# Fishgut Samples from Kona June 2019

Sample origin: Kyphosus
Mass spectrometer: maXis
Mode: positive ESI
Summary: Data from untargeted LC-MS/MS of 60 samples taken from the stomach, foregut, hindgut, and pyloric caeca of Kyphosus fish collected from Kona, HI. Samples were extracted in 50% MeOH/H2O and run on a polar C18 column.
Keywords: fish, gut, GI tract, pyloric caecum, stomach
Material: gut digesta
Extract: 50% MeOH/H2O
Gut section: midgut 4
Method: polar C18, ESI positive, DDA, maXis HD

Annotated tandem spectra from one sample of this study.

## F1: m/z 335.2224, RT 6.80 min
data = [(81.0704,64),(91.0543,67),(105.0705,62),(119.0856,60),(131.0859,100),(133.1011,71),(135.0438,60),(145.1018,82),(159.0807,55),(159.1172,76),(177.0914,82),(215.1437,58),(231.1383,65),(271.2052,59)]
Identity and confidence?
Ion formula C20H31O4+; adduct and structure open.
Peaks:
81.0704 = C6H9+
91.0543 = C7H7+
105.0705 = C8H9+
119.0856 = C9H11+
131.0859 = C10H11+
133.1011 = C10H13+
135.0438 = C8H7O2+
145.1018 = C11H13+
159.0807 = C11H11O+
159.1172 = C12H15+
177.0914 = C11H13O2+
215.1437 = C15H19O+
231.1383 = C15H19O2+
271.2052 = C19H27O+ (CH2O2 + H2O lost)

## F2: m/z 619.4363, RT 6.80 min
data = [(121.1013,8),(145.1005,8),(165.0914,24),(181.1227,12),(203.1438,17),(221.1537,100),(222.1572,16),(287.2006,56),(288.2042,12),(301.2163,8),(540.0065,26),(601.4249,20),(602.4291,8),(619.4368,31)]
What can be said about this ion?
Ion C40H59O5+, likely [M+H]+ of C40H58O5; structure open. Likely class: Prenol lipids.
Peaks:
121.1013 = C9H13+
145.1005 = C11H13+
165.0914 = C10H13O2+
181.1227 = C11H17O2+
203.1438 = C14H19O+
221.1537 = C14H21O2+
287.2006 = C19H27O2+
301.2163 = C20H29O2+
601.4249 = C40H57O4+ (H2O lost)
619.4368 = precursor

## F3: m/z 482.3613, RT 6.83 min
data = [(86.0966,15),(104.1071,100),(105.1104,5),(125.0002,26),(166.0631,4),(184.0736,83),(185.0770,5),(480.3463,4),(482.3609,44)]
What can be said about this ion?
LPC O-16:0, C24H52NO6P, [M+H]+ (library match). Branching and the place of the chain on the backbone are not determined.
Peaks:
86.0966 = C5H12N+
104.1071 = C5H14NO+
125.0002 = C2H6O4P+
166.0631 = C5H13NO3P+
184.0736 = C5H15NO4P+
482.3609 = precursor

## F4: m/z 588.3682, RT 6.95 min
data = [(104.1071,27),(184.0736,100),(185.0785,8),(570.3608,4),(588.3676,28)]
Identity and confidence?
[M+H]+ of PC 22:3, C30H54NO8P.
Peaks:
104.1071 = C5H14NO+
184.0736 = C5H15NO4P+
588.3676 = precursor

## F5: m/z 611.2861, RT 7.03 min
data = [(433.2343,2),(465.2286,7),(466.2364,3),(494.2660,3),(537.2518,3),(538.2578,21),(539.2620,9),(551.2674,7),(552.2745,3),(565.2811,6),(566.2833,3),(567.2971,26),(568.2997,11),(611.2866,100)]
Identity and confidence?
Ion C35H39N4O6+, likely [M+H]+ of C35H38N4O6; structure open. Likely class: Tetrapyrroles and derivatives.
Peaks:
433.2343 = C23H33N2O6+
465.2286 = C29H29N4O2+
565.2811 = C34H37N4O4+ (CH2O2 lost)
567.2971 = C34H39N4O4+ (CO2 lost)
611.2866 = precursor

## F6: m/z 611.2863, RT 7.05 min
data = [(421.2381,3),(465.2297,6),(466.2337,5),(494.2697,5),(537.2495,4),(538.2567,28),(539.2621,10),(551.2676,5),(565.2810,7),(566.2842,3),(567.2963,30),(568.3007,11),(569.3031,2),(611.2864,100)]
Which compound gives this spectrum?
Ion C35H39N4O6+, likely [M+H]+ of C35H38N4O6; structure open.
Peaks:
465.2297 = C29H29N4O2+
466.2337 = C26H32N3O5+
494.2697 = C33H36NO3+
537.2495 = C32H33N4O4+ (C3H6O2 lost)
538.2567 = C32H34N4O4+•
565.2810 = C34H37N4O4+ (CH2O2 lost)
567.2963 = C34H39N4O4+ (CO2 lost)
611.2864 = precursor

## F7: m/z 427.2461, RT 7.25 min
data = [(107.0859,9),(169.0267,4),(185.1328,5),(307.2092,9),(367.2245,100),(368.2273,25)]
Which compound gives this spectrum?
Ion C24H36NaO5+, likely [M+Na]+ of C24H36O5; structure open. Likely class: Prenol lipids.
Peaks:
107.0859 = C8H11+
169.0267 = C9H6NaO2+
185.1328 = C14H17+
367.2245 = C22H32NaO3+ (C2H4O2 lost)
Candidates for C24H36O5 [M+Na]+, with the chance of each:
CC(=O)OC1C(C)=CC(O)CC(C)=CCCC(C)=CC=C(C(C)C)C1OC(C)=O: 0.07
CC(=O)OC1CC(C)=CC(=O)CC(C)C=CC2(C)CCC(C(C)(C)OC(C)=O)C12: 0.06
something else: 0.87

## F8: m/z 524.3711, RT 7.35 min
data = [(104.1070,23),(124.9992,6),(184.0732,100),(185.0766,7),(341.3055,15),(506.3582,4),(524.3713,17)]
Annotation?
[M+H]+ of LPC 18:0, C26H54NO7P (rule-based lipid annotation).
Peaks:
104.1070 = C5H14NO+
124.9992 = C2H6O4P+
184.0732 = C5H15NO4P+
341.3055 = C21H41O3+
524.3713 = precursor

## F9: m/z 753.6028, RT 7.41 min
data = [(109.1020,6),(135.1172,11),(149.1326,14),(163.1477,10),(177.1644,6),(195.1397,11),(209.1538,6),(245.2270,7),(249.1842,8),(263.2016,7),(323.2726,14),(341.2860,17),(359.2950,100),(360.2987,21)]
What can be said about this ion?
Ion formula C48H81O6+; adduct and structure open. Likely class: Steroids and steroid derivatives.
Peaks:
109.1020 = C8H13+
135.1172 = C10H15+
149.1326 = C11H17+
163.1477 = C12H19+
177.1644 = C13H21+
209.1538 = C13H21O2+
245.2270 = C18H29+
249.1842 = C16H25O2+
263.2016 = C17H27O2+
323.2726 = C24H35+
359.2950 = C24H39O2+

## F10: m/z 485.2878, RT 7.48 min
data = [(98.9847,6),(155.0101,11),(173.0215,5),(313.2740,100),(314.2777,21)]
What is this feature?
[M+H]+ of LPG 16:0, C22H45O9P; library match, given at the level the spectrum supports. The spectrum gives chain length, not branching or attachment site. Class: lysophosphatidylglycerol.
Peaks:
155.0101 = C3H8O5P+
173.0215 = C3H10O6P+
313.2740 = C19H37O3+

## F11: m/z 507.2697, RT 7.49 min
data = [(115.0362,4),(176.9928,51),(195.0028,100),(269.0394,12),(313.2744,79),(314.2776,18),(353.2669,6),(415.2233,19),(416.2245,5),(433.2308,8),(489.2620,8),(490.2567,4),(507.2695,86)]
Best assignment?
[M+Na]+ of LPG 16:0, C22H45O9P.
Peaks:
115.0362 = C3H8NaO3+
176.9928 = C3H7NaO5P+
195.0028 = C3H9NaO6P+
313.2744 = C19H37O3+
353.2669 = C19H38NaO4+
507.2695 = precursor

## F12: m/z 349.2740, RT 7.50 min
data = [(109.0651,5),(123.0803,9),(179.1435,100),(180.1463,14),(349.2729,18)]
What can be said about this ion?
Ion formula C22H37O3+; adduct and structure open.
Peaks:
109.0651 = C7H9O+
123.0803 = C8H11O+
179.1435 = C12H19O+
349.2729 = precursor

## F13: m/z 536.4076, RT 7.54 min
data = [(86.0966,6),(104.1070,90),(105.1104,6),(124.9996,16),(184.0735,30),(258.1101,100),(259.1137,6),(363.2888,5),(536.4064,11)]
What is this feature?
Ion C28H59NO6P+, likely [M+H]+ of C28H58NO6P; structure open. Likely class: Glycerophospholipids.
Peaks:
86.0966 = C5H12N+
104.1070 = C5H14NO+
124.9996 = C2H6O4P+
184.0735 = C5H15NO4P+
258.1101 = C8H21NO6P+
536.4064 = precursor
Candidates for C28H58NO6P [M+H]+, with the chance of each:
CC(=CCOCC(O)COP(=O)([O-])OCC[N+](C)(C)C)CCCC(C)CCCC(C)CCCC(C)C (in silico): 0.17
something else: 0.83

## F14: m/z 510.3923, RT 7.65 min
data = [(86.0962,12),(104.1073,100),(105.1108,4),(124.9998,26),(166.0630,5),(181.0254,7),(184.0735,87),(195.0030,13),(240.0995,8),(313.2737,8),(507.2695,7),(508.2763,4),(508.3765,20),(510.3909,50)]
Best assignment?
[M+H]+ of C26H56NO6P. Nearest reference: LPC O-18:0; the fit is partial.
Peaks:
104.1073 = C5H14NO+
124.9998 = C2H6O4P+
181.0254 = C5H10O5P+
184.0735 = C5H15NO4P+
240.0995 = C8H19NO5P+
510.3909 = precursor

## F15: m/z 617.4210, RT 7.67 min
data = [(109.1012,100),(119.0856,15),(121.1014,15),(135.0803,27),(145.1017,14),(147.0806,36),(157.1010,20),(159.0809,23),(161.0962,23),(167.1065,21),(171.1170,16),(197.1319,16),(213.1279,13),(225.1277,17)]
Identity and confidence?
Ion C40H57O5+, likely [M+H]+ of C40H56O5; structure open. Likely class: Prenol lipids.
Peaks:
109.1012 = C8H13+
119.0856 = C9H11+
121.1014 = C9H13+
135.0803 = C9H11O+
145.1017 = C11H13+
147.0806 = C10H11O+
157.1010 = C12H13+
159.0809 = C11H11O+
161.0962 = C11H13O+
167.1065 = C10H15O2+
171.1170 = C13H15+
197.1319 = C15H17+
213.1279 = C15H17O+
225.1277 = C16H17O+
Candidates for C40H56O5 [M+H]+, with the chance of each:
Fucoxanthinol, CC(C=C=C1C(C)(C)CC(O)CC1(C)O)=CC=CC(C)=CC=CC=C(C)C=CC=C(C)C(=O)CC12OC1(C)CC(O)CC2(C)C: 0.44
Allenicmytiloxanthin, CC(C=C=C1C(C)(C)CC(O)CC1(C)O)=CC=CC(C)=CC=CC=C(C)C=CC=C(C)C(O)=CC(=O)C1(C)CC(O)CC1(C)C: 0.05
CC(C=CC=C(C)C=CC12OC1(C)CC(O)CC2(C)C)=CC=CC=C(C)C=CC=C(C=C=C1C(C)(C)CC(O)CC1(C)O)CO: 0.05
something else: 0.46

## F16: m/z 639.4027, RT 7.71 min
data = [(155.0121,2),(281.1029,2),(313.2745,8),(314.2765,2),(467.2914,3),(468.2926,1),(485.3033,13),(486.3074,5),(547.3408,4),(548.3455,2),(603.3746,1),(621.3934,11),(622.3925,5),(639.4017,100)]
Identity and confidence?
Ion C40H56NaO5+, likely [M+Na]+ of C40H56O5; structure open. Likely class: Prenol lipids.
Peaks:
313.2745 = C19H37O3+
467.2914 = C31H40NaO2+
485.3033 = C31H42NaO3+
548.3455 = C33H49NaO5+•
621.3934 = C40H54NaO4+ (H2O lost)
639.4017 = precursor
Candidates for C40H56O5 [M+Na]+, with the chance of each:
Fucoxanthinol, CC(C=C=C1C(C)(C)CC(O)CC1(C)O)=CC=CC(C)=CC=CC=C(C)C=CC=C(C)C(=O)CC12OC1(C)CC(O)CC2(C)C: 0.29
Allenicmytiloxanthin, CC(C=C=C1C(C)(C)CC(O)CC1(C)O)=CC=CC(C)=CC=CC=C(C)C=CC=C(C)C(O)=CC(=O)C1(C)CC(O)CC1(C)C: 0.03
something else: 0.68

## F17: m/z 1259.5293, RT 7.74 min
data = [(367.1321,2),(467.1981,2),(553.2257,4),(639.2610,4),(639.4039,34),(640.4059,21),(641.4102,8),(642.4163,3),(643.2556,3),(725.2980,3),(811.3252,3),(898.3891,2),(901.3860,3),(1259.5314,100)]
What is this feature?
Not annotated.

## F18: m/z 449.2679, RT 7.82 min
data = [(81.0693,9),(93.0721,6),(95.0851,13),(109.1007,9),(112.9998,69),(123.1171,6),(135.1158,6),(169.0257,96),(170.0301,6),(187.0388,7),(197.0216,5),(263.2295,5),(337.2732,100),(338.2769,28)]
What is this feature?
Ion C22H42O7P+, likely [M+H]+ of C22H41O7P; structure open. Likely class: Glycerophospholipids.
Peaks:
81.0693 = C6H9+
95.0851 = C7H11+
109.1007 = C8H13+
112.9998 = CH6O4P+
123.1171 = C9H15+
169.0257 = C4H10O5P+
187.0388 = C11H7O3+
197.0216 = C5H10O6P+
337.2732 = C21H37O3+
Candidates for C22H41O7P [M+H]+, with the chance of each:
CCCCCC=CCC=CCCCCCCCC(=O)OCC(O)COP(=O)(O)OC: 0.44
CCCCCC=CCC=CCCCCCCCC(=O)OC(CO)COP(=O)(O)OC (in silico): 0.05
something else: 0.51

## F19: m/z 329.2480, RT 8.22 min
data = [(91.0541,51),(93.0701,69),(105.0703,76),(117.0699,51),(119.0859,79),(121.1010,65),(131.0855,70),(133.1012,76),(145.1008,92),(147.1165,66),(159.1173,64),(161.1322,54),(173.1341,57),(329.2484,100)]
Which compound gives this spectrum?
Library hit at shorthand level: FA 22:6 | C22H32O2 | [M+H]+. Class: fatty acid.
Peaks:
91.0541 = C7H7+
93.0701 = C7H9+
105.0703 = C8H9+
117.0699 = C9H9+
119.0859 = C9H11+
121.1010 = C9H13+
131.0855 = C10H11+
133.1012 = C10H13+
145.1008 = C11H13+
147.1165 = C11H15+
159.1173 = C12H15+
161.1322 = C12H17+
329.2484 = precursor

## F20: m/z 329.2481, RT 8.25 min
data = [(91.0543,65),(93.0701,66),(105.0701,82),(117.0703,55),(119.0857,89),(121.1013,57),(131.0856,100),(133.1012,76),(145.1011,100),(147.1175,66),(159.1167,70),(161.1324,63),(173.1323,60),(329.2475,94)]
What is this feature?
C22H32O2, seen as [M+H]+: FA 22:6.
Peaks:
91.0543 = C7H7+
93.0701 = C7H9+
105.0701 = C8H9+
117.0703 = C9H9+
119.0857 = C9H11+
121.1013 = C9H13+
131.0856 = C10H11+
133.1012 = C10H13+
145.1011 = C11H13+
147.1175 = C11H15+
159.1167 = C12H15+
161.1324 = C12H17+
173.1323 = C13H17+
329.2475 = precursor

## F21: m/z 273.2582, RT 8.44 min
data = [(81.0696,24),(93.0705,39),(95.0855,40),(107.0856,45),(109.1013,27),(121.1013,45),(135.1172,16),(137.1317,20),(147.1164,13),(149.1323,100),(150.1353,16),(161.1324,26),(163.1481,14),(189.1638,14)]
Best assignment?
Ion formula C20H33+; adduct and structure open.
Peaks:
81.0696 = C6H9+
93.0705 = C7H9+
95.0855 = C7H11+
107.0856 = C8H11+
109.1013 = C8H13+
121.1013 = C9H13+
135.1172 = C10H15+
137.1317 = C10H17+
147.1164 = C11H15+
149.1323 = C11H17+
161.1324 = C12H17+
163.1481 = C12H19+
189.1638 = C14H21+ (C6H12 lost)

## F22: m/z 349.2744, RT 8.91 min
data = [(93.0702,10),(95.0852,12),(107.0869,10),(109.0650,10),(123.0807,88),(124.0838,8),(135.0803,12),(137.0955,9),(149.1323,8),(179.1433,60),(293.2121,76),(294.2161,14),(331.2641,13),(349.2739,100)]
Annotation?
Ion formula C22H37O3+; adduct and structure open.
Peaks:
93.0702 = C7H9+
95.0852 = C7H11+
109.0650 = C7H9O+
123.0807 = C8H11O+
135.0803 = C9H11O+
137.0955 = C9H13O+
149.1323 = C11H17+
179.1433 = C12H19O+
293.2121 = C18H29O3+ (C4H8 lost)
331.2641 = C22H35O2+ (H2O lost)
349.2739 = precursor

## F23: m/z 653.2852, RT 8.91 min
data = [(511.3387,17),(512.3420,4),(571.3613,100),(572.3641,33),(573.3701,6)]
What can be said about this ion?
Unassigned.

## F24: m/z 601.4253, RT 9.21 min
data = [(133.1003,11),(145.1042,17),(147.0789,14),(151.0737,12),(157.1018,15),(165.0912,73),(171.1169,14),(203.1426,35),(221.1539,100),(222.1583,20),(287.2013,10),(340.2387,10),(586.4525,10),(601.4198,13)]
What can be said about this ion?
Ion formula C40H57O4+; adduct and structure open. Likely class: Prenol lipids.
Peaks:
133.1003 = C10H13+
157.1018 = C12H13+
165.0912 = C10H13O2+
171.1169 = C13H15+
203.1426 = C14H19O+
221.1539 = C14H21O2+
287.2013 = C19H27O2+
601.4198 = precursor

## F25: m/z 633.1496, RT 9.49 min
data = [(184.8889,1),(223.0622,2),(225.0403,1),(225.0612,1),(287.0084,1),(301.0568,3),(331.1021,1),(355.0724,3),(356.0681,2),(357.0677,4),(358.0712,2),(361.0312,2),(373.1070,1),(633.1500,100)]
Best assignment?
Not annotated.

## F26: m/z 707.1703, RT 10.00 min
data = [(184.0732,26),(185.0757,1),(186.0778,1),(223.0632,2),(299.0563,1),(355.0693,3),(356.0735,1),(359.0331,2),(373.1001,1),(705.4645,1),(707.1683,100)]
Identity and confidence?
Unknown.

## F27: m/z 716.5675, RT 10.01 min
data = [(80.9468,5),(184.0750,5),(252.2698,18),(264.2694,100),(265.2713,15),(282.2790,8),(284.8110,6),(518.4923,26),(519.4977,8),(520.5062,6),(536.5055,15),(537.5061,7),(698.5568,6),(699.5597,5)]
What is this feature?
Ion C40H78NO9+, likely [M+H]+ of C40H77NO9; structure open.
Peaks:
184.0750 = C12H10NO+
264.2694 = C18H34N+
282.2790 = C18H36NO+
518.4923 = C34H64NO2+
536.5055 = C34H66NO3+
698.5568 = C40H76NO8+ (H2O lost)

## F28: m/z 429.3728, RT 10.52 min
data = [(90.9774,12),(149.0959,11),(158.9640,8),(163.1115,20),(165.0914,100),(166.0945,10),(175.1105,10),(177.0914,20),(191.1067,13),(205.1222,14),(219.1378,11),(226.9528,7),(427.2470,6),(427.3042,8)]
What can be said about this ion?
Ion formula C29H49O2+; adduct and structure open. Likely class: Prenol lipids.
Peaks:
149.0959 = C10H13O+
163.1115 = C11H15O+
165.0914 = C10H13O2+
177.0914 = C11H13O2+
191.1067 = C12H15O2+
205.1222 = C13H17O2+
219.1378 = C14H19O2+
Candidates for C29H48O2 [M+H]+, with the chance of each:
Cc1c(C)c2c(c(C)c1O)CCC(C)(C=CCC(C)CCCC(C)CCCC(C)C)O2: 0.26
something else: 0.74

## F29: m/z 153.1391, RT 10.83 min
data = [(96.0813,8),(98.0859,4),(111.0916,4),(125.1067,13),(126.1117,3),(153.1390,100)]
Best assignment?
Ion formula C9H17N2+; adduct and structure open.
Peaks:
96.0813 = C6H10N+ (C3H7N lost)
111.0916 = C6H11N2+ (C3H6 lost)
125.1067 = C7H13N2+ (C2H4 lost)
153.1390 = precursor

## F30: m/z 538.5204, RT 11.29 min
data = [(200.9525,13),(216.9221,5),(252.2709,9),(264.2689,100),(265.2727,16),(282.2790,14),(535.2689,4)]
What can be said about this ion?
Head-group and chain ions give ceramide: Cer 18:1;O2/16:0, C34H67NO3, [M+H]+.
Peaks:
264.2689 = C18H34N+
282.2790 = C18H36NO+

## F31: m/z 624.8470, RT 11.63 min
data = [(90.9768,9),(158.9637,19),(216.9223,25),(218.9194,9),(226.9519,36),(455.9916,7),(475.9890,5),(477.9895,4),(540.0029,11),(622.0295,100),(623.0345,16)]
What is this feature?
Unassigned.

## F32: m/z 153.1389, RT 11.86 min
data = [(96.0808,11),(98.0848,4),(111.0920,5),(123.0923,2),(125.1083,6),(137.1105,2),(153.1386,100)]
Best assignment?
Ion formula C9H17N2+; adduct and structure open. Likely class: Azepanes.
Peaks:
96.0808 = C6H10N+ (C3H7N lost)
111.0920 = C6H11N2+ (C3H6 lost)
123.0923 = C7H11N2+ (C2H6 lost)
125.1083 = C7H13N2+ (C2H4 lost)
153.1386 = precursor

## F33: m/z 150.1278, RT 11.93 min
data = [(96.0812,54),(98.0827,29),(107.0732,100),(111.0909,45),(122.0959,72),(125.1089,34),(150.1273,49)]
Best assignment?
Ion formula C10H16N+; adduct and structure open.
Peaks:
96.0812 = C6H10N+ (C4H6 lost)
107.0732 = C7H9N+•
122.0959 = C8H12N+ (C2H4 lost)
150.1273 = precursor
